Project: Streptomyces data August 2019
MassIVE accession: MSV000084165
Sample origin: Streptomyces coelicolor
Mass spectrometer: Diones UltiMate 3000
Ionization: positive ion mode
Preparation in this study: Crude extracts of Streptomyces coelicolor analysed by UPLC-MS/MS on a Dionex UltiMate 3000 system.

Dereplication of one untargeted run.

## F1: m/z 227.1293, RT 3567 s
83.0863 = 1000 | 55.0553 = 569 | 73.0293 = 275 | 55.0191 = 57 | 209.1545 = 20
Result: Likely formula C12H18O4 ([M+H]+, ion C12H19O4+).
Ranked candidates for C12H18O4 [M+H]+: 1,6-Bis(acryloyloxy)hexane, C=CC(=O)OCCCCCCOC(=O)C=C (49%); (3-methyl-5-prop-2-enoyloxypentyl) prop-2-enoate, C=CC(=O)OCCC(C)CCOC(=O)C=C (7%); 2-prop-2-enoyloxyhexyl prop-2-enoate, C=CC(=O)OCC(CCCC)OC(=O)C=C (4%); 5-prop-2-enoyloxyhexyl prop-2-enoate, C=CC(=O)OCCCCC(C)OC(=O)C=C (4%); something else (36%)
Assigned peaks: 83.0863 C6H11+; 73.0293 C3H5O2+; 55.0553 C4H7+; 55.0191 C3H3O+

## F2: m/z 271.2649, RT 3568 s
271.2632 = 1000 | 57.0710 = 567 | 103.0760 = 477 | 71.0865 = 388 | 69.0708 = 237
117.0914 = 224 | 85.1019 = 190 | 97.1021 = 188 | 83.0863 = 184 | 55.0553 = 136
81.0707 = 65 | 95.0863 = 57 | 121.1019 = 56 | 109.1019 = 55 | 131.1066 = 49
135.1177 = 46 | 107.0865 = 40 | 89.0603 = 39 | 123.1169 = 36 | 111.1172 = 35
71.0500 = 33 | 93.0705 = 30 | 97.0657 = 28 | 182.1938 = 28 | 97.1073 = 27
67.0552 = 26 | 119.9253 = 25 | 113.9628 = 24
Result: Likely formula C17H34O2 ([M+H]+, ion C17H35O2+). Likely class: Fatty Acyls.
Ranked candidates for C17H34O2 [M+H]+: Methyl hexadecanoate, CCCCCCCCCCCCCCCC(=O)OC (38%); something else (62%)
Assigned peaks: 271.2632 precursor; 135.1177 C10H15+; 131.1066 C7H15O2+; 123.1169 C9H15+; 121.1019 C9H13+; 117.0914 C6H13O2+; 111.1172 C8H15+; 109.1019 C8H13+; 107.0865 C8H11+; 103.0760 C5H11O2+; 97.1021 C7H13+; 97.0657 C6H9O+; 95.0863 C7H11+; 93.0705 C7H9+; 85.1019 C6H13+; 83.0863 C6H11+; 81.0707 C6H9+; 71.0865 C5H11+; 71.0500 C4H7O+; 69.0708 C5H9+; 67.0552 C5H7+; 57.0710 C4H9+; 55.0553 C4H7+

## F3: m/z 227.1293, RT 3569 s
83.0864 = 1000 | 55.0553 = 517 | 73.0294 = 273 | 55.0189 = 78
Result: Likely formula C12H18O4 ([M+H]+, ion C12H19O4+).
Ranked candidates for C12H18O4 [M+H]+: 1,6-Bis(acryloyloxy)hexane, C=CC(=O)OCCCCCCOC(=O)C=C (49%); (3-methyl-5-prop-2-enoyloxypentyl) prop-2-enoate, C=CC(=O)OCCC(C)CCOC(=O)C=C (7%); 2-prop-2-enoyloxyhexyl prop-2-enoate, C=CC(=O)OCC(CCCC)OC(=O)C=C (4%); 5-prop-2-enoyloxyhexyl prop-2-enoate, C=CC(=O)OCCCCC(C)OC(=O)C=C (4%); something else (36%)
Assigned peaks: 83.0864 C6H11+; 73.0294 C3H5O2+; 55.0553 C4H7+; 55.0189 C3H3O+

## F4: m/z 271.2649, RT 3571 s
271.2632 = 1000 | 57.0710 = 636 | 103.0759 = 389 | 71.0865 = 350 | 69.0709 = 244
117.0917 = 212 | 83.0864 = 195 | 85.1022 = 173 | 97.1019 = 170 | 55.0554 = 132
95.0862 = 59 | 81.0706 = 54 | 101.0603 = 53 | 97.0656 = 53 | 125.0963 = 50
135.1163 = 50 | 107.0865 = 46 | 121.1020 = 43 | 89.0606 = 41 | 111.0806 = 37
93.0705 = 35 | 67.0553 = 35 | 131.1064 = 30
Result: Likely formula C17H34O2 ([M+H]+, ion C17H35O2+). Likely class: Fatty Acyls.
Ranked candidates for C17H34O2 [M+H]+: Methyl hexadecanoate, CCCCCCCCCCCCCCCC(=O)OC (38%); something else (62%)
Assigned peaks: 271.2632 precursor; 125.0963 C8H13O+; 121.1020 C9H13+; 117.0917 C6H13O2+; 111.0806 C7H11O+; 107.0865 C8H11+; 103.0759 C5H11O2+; 101.0603 C5H9O2+; 97.1019 C7H13+; 97.0656 C6H9O+; 95.0862 C7H11+; 93.0705 C7H9+; 85.1022 C6H13+; 83.0864 C6H11+; 81.0706 C6H9+; 71.0865 C5H11+; 69.0709 C5H9+; 67.0553 C5H7+; 57.0710 C4H9+; 55.0554 C4H7+

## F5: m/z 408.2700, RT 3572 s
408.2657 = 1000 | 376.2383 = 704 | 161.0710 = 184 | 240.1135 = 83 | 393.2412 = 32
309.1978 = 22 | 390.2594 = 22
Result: No annotation.
